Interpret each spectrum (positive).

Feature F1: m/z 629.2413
{"mz_values": [69.070, 71.945, 203.838, 250.191, 257.064, 299.110, 329.084, 336.400, 371.130, 435.788, 443.152, 515.173, 557.228, 629.242], "intensity_values": [53, 27, 28, 30, 30, 59, 48, 28, 275, 31, 147, 34, 36, 999], "assignment": ["C5H9+", "", "", "", "C9H14NaO7+", "C12H20NaO7+", "C12H18NaO9+", "", "C15H24NaO9+", "", "C18H28NaO11+", "C21H32NaO13+", "", "C27H42NaO15+ (precursor)"]}
-> Ion C27H42NaO15+, likely [M+Na]+ of C27H42O15; structure open. This ion alone may not settle the call. Confidence 0.91. It comes off at 5.3 min.

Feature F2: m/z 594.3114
{"mz_values": [69.070, 97.065, 115.075, 145.050, 169.086, 187.097, 241.107, 259.118, 283.154, 301.164, 331.139, 355.176, 373.186, 445.206], "intensity_values": [999, 696, 699, 57, 365, 221, 142, 151, 113, 81, 134, 49, 84, 54], "assignment": ["C5H9+", "C6H9O+", "C6H11O2+", "C6H9O4+", "C9H13O3+", "C9H15O4+", "C12H17O5+", "C12H19O6+", "C15H23O5+", "C15H25O6+", "C15H23O8+", "C18H27O7+", "C18H29O8+", "C21H33O10+"]}
-> Ion C27H48NO13+, likely [M+NH4]+ of C27H44O13; structure open. Confidence 0.95. It comes off at 5.4 min.

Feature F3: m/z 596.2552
{"mz_values": [69.070, 89.060, 97.065, 105.055, 115.075, 145.050, 169.086, 177.076, 203.091, 217.071, 241.107, 249.097, 289.091, 321.118], "intensity_values": [993, 874, 506, 356, 874, 883, 244, 173, 138, 999, 230, 302, 192, 345], "assignment": ["C5H9+", "C4H9O2+", "C6H9O+", "C4H9O3+", "C6H11O2+", "C6H9O4+", "C9H13O3+", "C7H13O5+", "C9H15O5+", "C9H13O6+", "C12H17O5+", "C10H17O7+", "C12H17O8+", "C13H21O9+"]}
-> Best formula C25H38O15 as [M+NH4]+; not identified further. It comes off at 5.6 min.

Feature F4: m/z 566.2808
{"mz_values": [69.070, 89.060, 97.065, 105.055, 115.075, 129.091, 145.050, 169.086, 187.097, 217.071, 241.107, 259.118, 331.138, 403.158], "intensity_values": [999, 104, 583, 224, 873, 139, 125, 306, 235, 64, 183, 188, 109, 55], "assignment": ["C5H9+", "C4H9O2+", "C6H9O+", "C4H9O3+", "C6H11O2+", "C7H13O2+", "C6H9O4+", "C9H13O3+", "C9H15O4+", "C9H13O6+", "C12H17O5+", "C12H19O6+", "C15H23O8+", "C18H27O10+"]}
-> Ion C25H44NO13+, likely [M+NH4]+ of C25H40O13; structure open. Class: Carboxylic acids and derivatives. Confidence 0.98. It comes off at 5.7 min.

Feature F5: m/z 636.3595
{"mz_values": [69.070, 97.065, 115.075, 169.086, 187.096, 241.107, 259.117, 301.164, 355.177, 373.186], "intensity_values": [650, 426, 999, 182, 146, 100, 202, 94, 40, 107], "assignment": ["C5H9+", "C6H9O+", "C6H11O2+", "C9H13O3+", "C9H15O4+", "C12H17O5+", "C12H19O6+", "C15H25O6+", "C18H27O7+", "C18H29O8+"]}
-> Ion C30H54NO13+, likely [M+NH4]+ of C30H50O13; structure open. Class: Carboxylic acids and derivatives. Confidence 0.98. It comes off at 5.7 min.

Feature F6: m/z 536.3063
{"mz_values": [69.070, 89.060, 97.065, 115.075, 129.091, 169.086, 187.097, 259.118, 291.144, 301.164], "intensity_values": [653, 42, 315, 739, 999, 98, 169, 95, 49, 118], "assignment": ["C5H9+", "C4H9O2+", "C6H9O+", "C6H11O2+", "C7H13O2+", "C9H13O3+", "C9H15O4+", "C12H19O6+", "C13H23O7+", "C15H25O6+"]}
-> Ion C25H46NO11+, likely [M+NH4]+ of C25H42O11; structure open. Confidence 0.98. It comes off at 5.8 min.

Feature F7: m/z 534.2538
{"mz_values": [64.978, 69.070, 89.060, 97.065, 115.075, 145.050, 169.085, 187.097, 217.071, 241.107, 262.923, 313.127, 331.140, 403.158], "intensity_values": [61, 999, 66, 669, 319, 68, 506, 78, 77, 423, 205, 84, 62, 75], "assignment": ["", "C5H9+", "C4H9O2+", "C6H9O+", "C6H11O2+", "C6H9O4+", "C9H13O3+", "C9H15O4+", "C9H13O6+", "C12H17O5+", "", "C15H21O7+", "C15H23O8+", ""]}
-> Ion C24H40NO12+, likely [M+NH4]+ of C24H36O12; structure open. Confidence 0.98. It comes off at 6.3 min.

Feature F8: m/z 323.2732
{"mz_values": [81.070, 93.070, 95.086, 109.101, 121.101, 135.117, 145.101, 147.117, 159.117, 161.133, 187.149, 213.164, 227.180, 323.274], "intensity_values": [108, 57, 88, 66, 66, 80, 69, 73, 72, 60, 109, 176, 105, 999], "assignment": ["C6H9+", "C7H9+", "C7H11+", "C8H13+", "C9H13+", "C10H15+", "C11H13+", "C11H15+", "C12H15+", "C12H17+", "C14H19+", "C16H21+", "C17H23+ (C7H12 lost)", "C24H35+ (precursor)"]}
-> The ion is C24H35+. Confidence 0.94. It comes off at 6.7 min.

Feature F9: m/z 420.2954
{"mz_values": [57.070, 63.045, 71.086, 80.948, 85.101, 89.060, 90.977, 91.039, 135.065, 145.050, 158.964, 171.138, 216.923, 259.226], "intensity_values": [248, 291, 202, 222, 176, 999, 126, 974, 50, 479, 99, 200, 64, 619], "assignment": ["C4H9+", "C2H7O2+", "C5H11+", "", "C6H13+", "C4H9O2+", "", "C3H7O3+", "C5H11O4+", "C6H9O4+", "", "C10H19O2+", "", "C15H31O3+"]}
-> Ion C21H42NO7+, likely [M+NH4]+ of C21H38O7; structure open. Class: Carboxylic acids and derivatives. Confidence 0.91. It comes off at 8.0 min.
Structure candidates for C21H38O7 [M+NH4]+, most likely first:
0.14 CCCCCCCCCCCCOC(=O)C(C)OC(=O)C(C)OC(=O)C(C)O (in silico)
0.86 something else

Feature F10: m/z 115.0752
{"mz_values": [55.055, 69.070, 73.065, 74.938, 97.065, 115.075], "intensity_values": [34, 999, 111, 51, 40, 47], "assignment": ["", "C5H9+ (CH2O2 lost)", "C4H9O+ (C2H2O lost)", "", "", "C6H11O2+ (precursor)"]}
-> The ion is C6H11O2+. Class: Lactones. Confidence 1.00. It comes off at 8.1 min.

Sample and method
Source: Rattus norvegicus
Instrument: Q Exactive
Preparation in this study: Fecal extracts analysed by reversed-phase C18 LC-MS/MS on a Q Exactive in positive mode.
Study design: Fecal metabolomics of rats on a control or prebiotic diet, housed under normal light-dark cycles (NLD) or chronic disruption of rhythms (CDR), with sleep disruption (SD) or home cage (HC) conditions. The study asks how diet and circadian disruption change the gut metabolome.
Treatment: control diet
Material: feces
Setting: chronic disruption of rhythms
Dataset: ONR Primary - Rat - fecal
